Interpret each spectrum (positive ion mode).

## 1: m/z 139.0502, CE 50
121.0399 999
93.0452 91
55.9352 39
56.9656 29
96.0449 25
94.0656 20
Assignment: C6H7N2O2+; most likely C6H6N2O2 as [M+H]+. No structure assigned. (p = 0.97). Observed at 61 s.
Peak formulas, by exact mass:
- 93.0452 C5H5N2+ (CH2O2 lost)
- 121.0399 C6H5N2O+ (H2O lost)
Chance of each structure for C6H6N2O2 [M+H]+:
- Urocanic acid, O=C(O)C=Cc1cnc[nH]1: 0.49
- 2-aminonicotinic acid, Nc1ncccc1C(=O)O: 0.08
- other: 0.43

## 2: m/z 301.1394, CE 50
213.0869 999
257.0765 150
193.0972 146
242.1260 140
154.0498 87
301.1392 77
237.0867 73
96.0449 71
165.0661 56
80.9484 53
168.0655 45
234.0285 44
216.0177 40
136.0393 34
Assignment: C13H21N2O6+; most likely C13H20N2O6 as [M+H]+. No structure assigned. Likely class: Carboxylic acids and derivatives. (p = 0.92). Observed at 63 s.
Peak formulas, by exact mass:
- 96.0449 C5H6NO+
- 154.0498 C7H8NO3+
- 165.0661 C8H9N2O2+
- 168.0655 C8H10NO3+
- 193.0972 C10H13N2O2+
- 213.0869 C9H13N2O4+ (C4H8O2 lost)
- 242.1260 C11H18N2O4+•
- 301.1392 C13H21N2O6+ precursor

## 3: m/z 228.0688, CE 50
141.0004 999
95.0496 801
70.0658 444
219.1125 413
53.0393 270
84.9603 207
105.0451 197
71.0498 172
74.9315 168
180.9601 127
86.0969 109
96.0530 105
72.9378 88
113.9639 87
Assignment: C10H14NO3S+; most likely C10H13NO3S as [M+H]+. No structure assigned. Likely class: Benzene and substituted derivatives. (p = 0.94). Observed at 65 s.
Peak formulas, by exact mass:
- 53.0393 C4H5+
- 70.0658 C4H8N+
- 71.0498 C4H7O+
- 95.0496 C6H7O+
- 113.9639 C3NO2S+
- 141.0004 C6H5O2S+ (C4H9NO lost)
Chance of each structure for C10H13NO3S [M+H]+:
- N-(benzenesulfonyl)-2-methylpropanamide, CC(C)C(=O)NS(=O)(=O)c1ccccc1: 0.06
- N-(benzenesulfonyl)butanamide, CCCC(=O)NS(=O)(=O)c1ccccc1: 0.04
- other: 0.90

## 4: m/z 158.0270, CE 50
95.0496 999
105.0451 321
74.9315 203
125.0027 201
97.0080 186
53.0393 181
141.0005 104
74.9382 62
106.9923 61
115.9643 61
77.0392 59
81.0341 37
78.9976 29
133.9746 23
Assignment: Ion formula C6H8NO2S+; adduct and structure open. Likely class: Benzene and substituted derivatives. (p = 1.00). Observed at 65 s.
Peak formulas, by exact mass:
- 53.0393 C4H5+
- 77.0392 C6H5+ (H3NO2S lost)
- 95.0496 C6H7O+ (HNOS lost)
- 141.0005 C6H5O2S+ (NH3 lost)

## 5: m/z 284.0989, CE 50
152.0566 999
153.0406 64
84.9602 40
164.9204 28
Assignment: C10H14N5O5+; most likely C10H13N5O5 as [M+H]+. No structure assigned. (p = 0.99). Observed at 66 s.
Peak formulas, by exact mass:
- 152.0566 C5H6N5O+
- 153.0406 C5H5N4O2+
Chance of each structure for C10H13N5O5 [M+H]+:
- Guanosine, Nc1nc2c(ncn2C2OC(CO)C(O)C2O)c(=O)[nH]1: 0.43
- other: 0.57

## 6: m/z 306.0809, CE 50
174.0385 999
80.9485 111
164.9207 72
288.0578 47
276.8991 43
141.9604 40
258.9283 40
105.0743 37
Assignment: Ion formula C10H13N5NaO5+; adduct and structure open. Another ion of the same compound would help confirm this. (p = 0.97). Observed at 66 s.
Peak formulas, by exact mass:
- 174.0385 C5H5N5NaO+

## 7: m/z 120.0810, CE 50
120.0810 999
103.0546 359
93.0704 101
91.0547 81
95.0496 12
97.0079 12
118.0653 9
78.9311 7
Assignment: Ion formula C8H10N+; adduct and structure open. (p = 1.00). Observed at 67 s.
Peak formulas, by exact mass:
- 91.0547 C7H7+ (CH3N lost)
- 93.0704 C7H9+ (HCN lost)
- 103.0546 C8H7+ (NH3 lost)
- 120.0810 C8H10N+ precursor

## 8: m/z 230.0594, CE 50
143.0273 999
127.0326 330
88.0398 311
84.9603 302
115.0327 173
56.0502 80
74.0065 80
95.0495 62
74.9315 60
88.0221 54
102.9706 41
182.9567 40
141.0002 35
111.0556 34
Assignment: Ion formula C8H12N3O3S+; adduct and structure open. (p = 0.98). Observed at 69 s.
Peak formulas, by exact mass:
- 56.0502 C3H6N+
- 74.0065 C2H4NS+
- 88.0221 C3H6NS+
- 88.0398 C3H6NO2+
- 95.0495 C6H7O+
- 115.0327 C4H7N2S+
- 127.0326 C5H7N2S+
- 143.0273 C5H7N2OS+ (C3H5NO2 lost)

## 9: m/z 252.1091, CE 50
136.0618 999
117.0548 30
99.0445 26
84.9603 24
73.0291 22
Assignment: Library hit: Deoxyadenosine; C10H13N5O3; [M+H]+; Nc1ncnc2c1ncn2C1CC(O)C(CO)O1. The isomer 5'-deoxyadenosine (CC1OC(n2cnc3c(N)ncnc32)C(O)C1O) fits about as well. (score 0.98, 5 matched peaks). Observed at 70 s.
Peak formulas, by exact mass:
- 73.0291 C3H5O2+
- 99.0445 C5H7O2+
- 117.0548 C5H9O3+
- 136.0618 C5H6N5+

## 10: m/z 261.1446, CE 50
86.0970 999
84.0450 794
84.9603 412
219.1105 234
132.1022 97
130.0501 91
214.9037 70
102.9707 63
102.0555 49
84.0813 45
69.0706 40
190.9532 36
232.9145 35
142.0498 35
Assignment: C11H21N2O5+; most likely C11H20N2O5 as [M+H]+. No structure assigned. (p = 0.94). Observed at 75 s.
Peak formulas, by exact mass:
- 69.0706 C5H9+
- 84.0450 C4H6NO+
- 84.0813 C5H10N+
- 86.0970 C5H12N+
- 102.0555 C4H8NO2+
- 130.0501 C5H8NO3+
- 132.1022 C6H14NO2+
Chance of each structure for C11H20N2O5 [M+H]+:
- gamma-Glutamylleucine, CC(C)CC(NC(=O)CCC(N)C(=O)O)C(=O)O: 0.31
- gamma-Glu-Ile, CCC(C)C(NC(=O)CCC(N)C(=O)O)C(=O)O: 0.14
- Glu-Leu, CC(C)CC(NC(=O)C(N)CCC(=O)O)C(=O)O: 0.07
- other: 0.48

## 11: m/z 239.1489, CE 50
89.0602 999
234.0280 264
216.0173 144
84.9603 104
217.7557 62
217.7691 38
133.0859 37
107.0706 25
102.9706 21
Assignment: C10H23O6+; most likely C10H22O6 as [M+H]+. No structure assigned. (p = 0.91). Observed at 78 s.
Peak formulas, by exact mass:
- 89.0602 C4H9O2+
Chance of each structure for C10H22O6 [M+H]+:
- pentaethylene glycol, OCCOCCOCCOCCOCCO: 0.44
- other: 0.56

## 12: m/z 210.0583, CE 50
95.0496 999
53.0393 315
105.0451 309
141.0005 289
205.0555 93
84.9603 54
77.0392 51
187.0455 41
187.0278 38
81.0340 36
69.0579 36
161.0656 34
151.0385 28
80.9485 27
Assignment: Ion formula C10H12NO2S+; adduct and structure open. Likely class: Benzene and substituted derivatives. (p = 0.98). Observed at 82 s.
Peak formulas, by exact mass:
- 53.0393 C4H5+
- 77.0392 C6H5+
- 95.0496 C6H7O+
- 141.0005 C6H5O2S+ (C4H7N lost)

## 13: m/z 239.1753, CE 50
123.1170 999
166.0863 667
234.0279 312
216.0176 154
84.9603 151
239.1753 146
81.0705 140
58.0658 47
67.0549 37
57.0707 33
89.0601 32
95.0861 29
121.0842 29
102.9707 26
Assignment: C13H23N2O2+; most likely C13H22N2O2 as [M+H]+. No structure assigned. (p = 0.95). Observed at 84 s.
Peak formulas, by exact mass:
- 58.0658 C3H8N+
- 81.0705 C6H9+
- 123.1170 C9H15+
- 166.0863 C9H12NO2+ (C4H11N lost)
- 239.1753 C13H23N2O2+ precursor
Chance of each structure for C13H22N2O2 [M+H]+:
- 1-(2,2,6,6-tetramethylpiperidin-4-yl)pyrrolidine-2,5-dione, CC1(C)CC(N2C(=O)CCC2=O)CC(C)(C)N1: 0.49
- 1-(2,2,6,6-tetramethylpiperidin-4-yl)pyrrolidine-2,4-dione, CC1(C)CC(N2CC(=O)CC2=O)CC(C)(C)N1: 0.12
- 3-(2,2,6,6-tetramethylpiperidin-4-yl)pyrrolidine-2,5-dione, CC1(C)CC(C2CC(=O)NC2=O)CC(C)(C)N1: 0.04
- other: 0.35

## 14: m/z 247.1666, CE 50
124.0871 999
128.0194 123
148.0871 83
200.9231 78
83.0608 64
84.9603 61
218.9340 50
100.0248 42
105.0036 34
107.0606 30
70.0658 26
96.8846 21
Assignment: Ion formula C12H19N6+; adduct and structure open. (p = 0.96). Observed at 85 s.
Peak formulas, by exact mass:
- 83.0608 C4H7N2+
- 124.0871 C6H10N3+
- 148.0871 C8H10N3+ (C4H9N3 lost)

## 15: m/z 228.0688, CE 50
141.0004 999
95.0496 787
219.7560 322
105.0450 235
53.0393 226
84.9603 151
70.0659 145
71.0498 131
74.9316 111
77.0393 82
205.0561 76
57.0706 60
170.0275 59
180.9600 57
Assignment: C10H14NO3S+; most likely C10H13NO3S as [M+H]+. No structure assigned. (p = 0.95). Observed at 86 s.
Peak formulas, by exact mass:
- 53.0393 C4H5+
- 57.0706 C4H9+
- 70.0659 C4H8N+
- 71.0498 C4H7O+
- 77.0393 C6H5+
- 95.0496 C6H7O+
- 141.0004 C6H5O2S+ (C4H9NO lost)
- 170.0275 C7H8NO2S+ (C3H6O lost)
Chance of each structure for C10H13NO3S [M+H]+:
- N-(benzenesulfonyl)-2-methylpropanamide, CC(C)C(=O)NS(=O)(=O)c1ccccc1: 0.06
- N-(benzenesulfonyl)butanamide, CCCC(=O)NS(=O)(=O)c1ccccc1: 0.04
- other: 0.90

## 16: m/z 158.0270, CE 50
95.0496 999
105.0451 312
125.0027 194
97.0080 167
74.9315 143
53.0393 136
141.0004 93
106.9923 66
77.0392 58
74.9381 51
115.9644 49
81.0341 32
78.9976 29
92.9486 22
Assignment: Ion formula C6H8NO2S+; adduct and structure open. (p = 1.00). Observed at 97 s.
Peak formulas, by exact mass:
- 53.0393 C4H5+
- 77.0392 C6H5+ (H3NO2S lost)
- 95.0496 C6H7O+ (HNOS lost)
- 141.0004 C6H5O2S+ (NH3 lost)

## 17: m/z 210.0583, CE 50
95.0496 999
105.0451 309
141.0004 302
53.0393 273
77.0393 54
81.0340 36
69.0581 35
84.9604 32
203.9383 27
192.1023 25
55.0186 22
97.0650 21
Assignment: Ion formula C10H12NO2S+; adduct and structure open. (p = 0.98). Observed at 114 s.
Peak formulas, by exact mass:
- 53.0393 C4H5+
- 77.0393 C6H5+
- 95.0496 C6H7O+
- 141.0004 C6H5O2S+ (C4H7N lost)

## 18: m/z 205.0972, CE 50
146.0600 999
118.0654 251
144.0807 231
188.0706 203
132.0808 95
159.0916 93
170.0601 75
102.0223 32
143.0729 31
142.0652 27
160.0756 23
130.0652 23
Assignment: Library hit: Tryptophan; C11H12N2O2; [M+H]+; NC(Cc1c[nH]c2ccccc12)C(=O)O. Observed at 116 s.
Peak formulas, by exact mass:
- 118.0654 C8H8N+ from *c1c[nH]c2ccccc12
- 130.0652 C9H8N+ indolylmethyl (quinolinium)
- 132.0808 C9H10N+ from *Cc1c[nH]c2ccccc12
- 142.0652 C10H8N+ (CH5NO2 lost)
- 144.0807 C10H10N+ (CH3NO2 lost)
- 146.0600 C9H8NO+ (C2H5NO lost)
- 159.0916 C10H11N2+ tryptophan immonium
- 160.0756 C10H10NO+ (CH3NO lost)
- 170.0601 C11H8NO+ (H2O + NH3 lost)
- 188.0706 C11H10NO2+ (NH3 lost)

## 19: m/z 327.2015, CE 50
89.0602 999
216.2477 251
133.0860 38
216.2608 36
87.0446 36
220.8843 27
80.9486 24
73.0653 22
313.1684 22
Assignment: [M+H]+ of C14H30O8: heptaethylene glycol, OCCOCCOCCOCCOCCOCCOCCO. (p = 0.94). Observed at 125 s.
Peak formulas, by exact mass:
- 89.0602 C4H9O2+ from *CCOCCO
Chance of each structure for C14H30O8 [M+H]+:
- heptaethylene glycol, OCCOCCOCCOCCOCCOCCOCCO: 0.94
- other: 0.06

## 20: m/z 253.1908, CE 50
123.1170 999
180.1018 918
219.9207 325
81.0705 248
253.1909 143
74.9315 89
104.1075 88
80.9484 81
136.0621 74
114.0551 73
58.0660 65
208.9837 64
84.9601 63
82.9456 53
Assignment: C14H25N2O2+; most likely C14H24N2O2 as [M+H]+. No structure assigned. (p = 0.90). Observed at 128 s.
Peak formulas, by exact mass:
- 58.0660 C3H8N+
- 81.0705 C6H9+
- 104.1075 C5H14NO+
- 114.0551 C5H8NO2+
- 123.1170 C9H15+
- 180.1018 C10H14NO2+ (C4H11N lost)
- 253.1909 C14H25N2O2+ precursor
Chance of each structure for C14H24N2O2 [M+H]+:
- CC1CC(=O)N(C2CC(C)(C)NC(C)(C)C2)C1=O: 0.34
- 1-(2,2,6,6-tetramethylpiperidin-4-yl)piperidine-2,6-dione, CC1(C)CC(N2C(=O)CCCC2=O)CC(C)(C)N1: 0.15
- other: 0.51

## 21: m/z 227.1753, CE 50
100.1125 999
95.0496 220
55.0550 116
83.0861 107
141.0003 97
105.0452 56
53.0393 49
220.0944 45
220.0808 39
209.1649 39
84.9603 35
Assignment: Ion formula C12H23N2O2+; adduct and structure open. (p = 0.99). Observed at 132 s.
Peak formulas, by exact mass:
- 53.0393 C4H5+
- 55.0550 C4H7+
- 83.0861 C6H11+
- 95.0496 C6H7O+
- 100.1125 C6H14N+
- 105.0452 C6H5N2+
Chance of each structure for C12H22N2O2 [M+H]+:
- 1,8-diazacyclotetradecane-2,7-dione, O=C1CCCCC(=O)NCCCCCCN1: 0.46
- other: 0.54

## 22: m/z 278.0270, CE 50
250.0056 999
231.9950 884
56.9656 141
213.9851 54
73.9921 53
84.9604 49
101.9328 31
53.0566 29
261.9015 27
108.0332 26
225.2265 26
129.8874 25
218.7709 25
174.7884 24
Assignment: Unknown. Observed at 145 s.

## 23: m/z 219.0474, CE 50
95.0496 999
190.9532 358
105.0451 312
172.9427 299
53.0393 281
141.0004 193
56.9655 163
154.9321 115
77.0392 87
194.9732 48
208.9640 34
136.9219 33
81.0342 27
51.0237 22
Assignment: [M+H]+ of C12H10O2S: Diphenylsulfone, O=S(=O)(c1ccccc1)c1ccccc1. Likely class: Benzene and substituted derivatives. (p = 0.94). Observed at 148 s.
Peak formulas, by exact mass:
- 53.0393 C4H5+
- 77.0392 C6H5+ phenyl
- 95.0496 C6H7O+
- 141.0004 C6H5O2S+ from *S(=O)(=O)c1ccccc1
Chance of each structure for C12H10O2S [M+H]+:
- Diphenylsulfone, O=S(=O)(c1ccccc1)c1ccccc1: 0.94
- other: 0.06

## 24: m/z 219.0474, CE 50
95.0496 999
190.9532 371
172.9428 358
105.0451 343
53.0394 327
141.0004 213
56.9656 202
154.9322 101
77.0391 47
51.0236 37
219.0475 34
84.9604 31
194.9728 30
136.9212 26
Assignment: [M+H]+ of C12H10O2S: Diphenylsulfone, O=S(=O)(c1ccccc1)c1ccccc1. Likely class: Benzene and substituted derivatives. (p = 0.94). Observed at 180 s.
Peak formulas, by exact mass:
- 53.0394 C4H5+
- 77.0391 C6H5+ phenyl
- 95.0496 C6H7O+
- 141.0004 C6H5O2S+ from *S(=O)(=O)c1ccccc1
- 219.0475 C12H11O2S+ precursor
Chance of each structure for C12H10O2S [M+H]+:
- Diphenylsulfone, O=S(=O)(c1ccccc1)c1ccccc1: 0.94
- other: 0.06

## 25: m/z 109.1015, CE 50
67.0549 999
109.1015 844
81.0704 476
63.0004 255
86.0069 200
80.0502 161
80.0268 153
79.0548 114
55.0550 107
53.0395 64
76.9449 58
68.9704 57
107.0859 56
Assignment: Ion formula C8H13+; adduct and structure open. (p = 1.00). Observed at 232 s.
Peak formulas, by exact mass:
- 53.0395 C4H5+ (C4H8 lost)
- 55.0550 C4H7+ (C4H6 lost)
- 67.0549 C5H7+ (C3H6 lost)
- 79.0548 C6H7+ (C2H6 lost)
- 81.0704 C6H9+ (C2H4 lost)
- 109.1015 C8H13+ precursor

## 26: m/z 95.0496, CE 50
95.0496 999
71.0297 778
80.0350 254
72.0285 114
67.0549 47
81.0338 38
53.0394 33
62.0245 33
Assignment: Unassigned. Observed at 237 s.

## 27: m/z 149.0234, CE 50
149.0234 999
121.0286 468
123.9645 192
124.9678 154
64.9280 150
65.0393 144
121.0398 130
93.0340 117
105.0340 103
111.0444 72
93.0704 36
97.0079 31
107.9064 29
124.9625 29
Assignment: Ion formula C8H5O3+; adduct and structure open. (p = 0.99). Observed at 292 s.
Peak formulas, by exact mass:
- 65.0393 C5H5+ (C3O3 lost)
- 93.0340 C6H5O+ (C2O2 lost)
- 105.0340 C7H5O+ (CO2 lost)
- 121.0286 C7H5O2+ (CO lost)
- 149.0234 C8H5O3+ precursor

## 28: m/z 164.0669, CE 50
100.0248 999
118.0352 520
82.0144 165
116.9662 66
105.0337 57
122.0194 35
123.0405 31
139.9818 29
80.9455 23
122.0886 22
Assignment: No confident match or formula. Observed at 302 s.

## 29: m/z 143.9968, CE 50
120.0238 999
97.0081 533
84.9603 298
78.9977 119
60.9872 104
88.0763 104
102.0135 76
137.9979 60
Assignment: Unknown. Observed at 315 s.

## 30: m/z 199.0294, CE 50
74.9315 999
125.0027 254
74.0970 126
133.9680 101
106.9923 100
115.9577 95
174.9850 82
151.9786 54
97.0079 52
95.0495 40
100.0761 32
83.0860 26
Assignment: No confident match or formula. Observed at 342 s.

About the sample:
MS platform: Thermo Q Exactive HF hybrid Orbitrap
Sample: run type: pooled QC; material: Phytoplankton
Title: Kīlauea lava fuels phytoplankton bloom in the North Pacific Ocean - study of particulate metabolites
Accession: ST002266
